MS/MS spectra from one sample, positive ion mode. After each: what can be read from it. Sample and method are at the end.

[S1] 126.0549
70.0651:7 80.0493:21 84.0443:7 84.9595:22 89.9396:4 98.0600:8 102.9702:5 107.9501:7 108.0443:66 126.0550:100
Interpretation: Ion formula C6H8NO2+; adduct and structure open. May be an in-source fragment. (p = 1.00). Retention time: 2.3 min.
Peaks: 126.0550: C6H8NO2+ (precursor) | 108.0443: C6H6NO+ (loss of H2O) | 98.0600: C5H8NO+ (loss of CO) | 84.0443: C4H6NO+ (loss of C2H2O) | 80.0493: C5H6N+ (loss of CH2O2) | 70.0651: C4H8N+ (loss of C2O2)

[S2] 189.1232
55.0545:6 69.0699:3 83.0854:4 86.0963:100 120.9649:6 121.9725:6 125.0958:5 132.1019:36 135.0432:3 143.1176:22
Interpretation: C8H17N2O3+; most likely C8H16N2O3 as [M+H]+. No structure assigned. (p = 0.96). Retention time: 2.3 min.
Peaks: 143.1176: C7H15N2O+ (loss of CH2O2) | 132.1019: C6H14NO2+ (loss of C2H3NO) | 86.0963: C5H12N+ | 55.0545: C4H7+
Ranked candidates for C8H16N2O3 [M+H]+: Gly-Ile, CCC(C)C(NC(=O)CN)C(=O)O 0.15 | Gly-Leu, CC(C)CC(NC(=O)CN)C(=O)O 0.12 | something else 0.73

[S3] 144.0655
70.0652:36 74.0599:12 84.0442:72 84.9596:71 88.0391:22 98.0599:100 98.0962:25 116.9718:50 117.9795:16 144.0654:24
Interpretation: Ion formula C6H10NO3+; adduct and structure open. (p = 0.99). Retention time: 2.3 min.
Peaks: 144.0654: C6H10NO3+ (precursor) | 98.0599: C5H8NO+ (loss of CH2O2) | 88.0391: C3H6NO2+ (loss of C3H4O) | 84.0442: C4H6NO+ (loss of C2H4O2) | 74.0599: C3H8NO+ (loss of C3H2O2) | 70.0652: C4H8N+ (loss of C2H2O3)

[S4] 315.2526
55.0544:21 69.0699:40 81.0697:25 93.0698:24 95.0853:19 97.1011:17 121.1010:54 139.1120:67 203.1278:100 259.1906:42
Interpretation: C18H34O4, seen as [M+H]+. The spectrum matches Dibutyl sebacate, CCCCOC(=O)CCCCCCCCC(=O)OCCCC (MSI level 2). Retention time: 2.3 min.
Peaks: 259.1906: C14H27O4+ (piece *OC(=O)CCCCCCCCC(=O)OCCCC) | 203.1278: C10H19O4+ | 139.1120: C9H15O+ | 121.1010: C9H13+ | 97.1011: C7H13+ | 95.0853: C7H11+ | 93.0698: C7H9+ | 81.0697: C6H9+ | 69.0699: C5H9+ | 55.0544: C4H7+

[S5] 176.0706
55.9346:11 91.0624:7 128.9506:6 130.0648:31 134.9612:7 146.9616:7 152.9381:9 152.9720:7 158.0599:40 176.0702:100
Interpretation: C10H10NO2+; most likely C10H9NO2 as [M+H]+. No structure assigned. (p = 0.96). Retention time: 2.3 min.
Peaks: 176.0702: C10H10NO2+ (precursor) | 158.0599: C10H8NO+ (loss of H2O) | 130.0648: C9H8N+ (loss of CH2O2)
Ranked candidates for C10H9NO2 [M+H]+: 7-hydroxy-4-methyl-1H-quinolin-2-one, Cc1cc(=O)[nH]c2cc(O)ccc12 0.30 | 3-methyl-quinolin-2,8-diol, Cc1cc2cccc(O)c2nc1O 0.05 | 3-hydroxy-4-methyl-1H-quinolin-2-one, Cc1c(O)c(=O)[nH]c2ccccc12 0.03 | 8-hydroxy-4-methyl-1H-quinolin-2-one, Cc1cc(=O)[nH]c2c(O)cccc12 0.03 | something else 0.59

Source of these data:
Organism or sample type: Mus musculus
Acquired on: Q Exactive
Study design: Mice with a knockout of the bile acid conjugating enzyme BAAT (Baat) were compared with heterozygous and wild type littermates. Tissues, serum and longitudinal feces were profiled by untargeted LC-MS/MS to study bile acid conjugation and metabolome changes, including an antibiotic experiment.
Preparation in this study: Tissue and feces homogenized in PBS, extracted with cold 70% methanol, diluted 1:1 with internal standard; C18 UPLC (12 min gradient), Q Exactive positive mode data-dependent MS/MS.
Extract: 70% methanol
Genotype: Baat knockout
Material: cecum
Title: BAAT knockout mouse metabolome
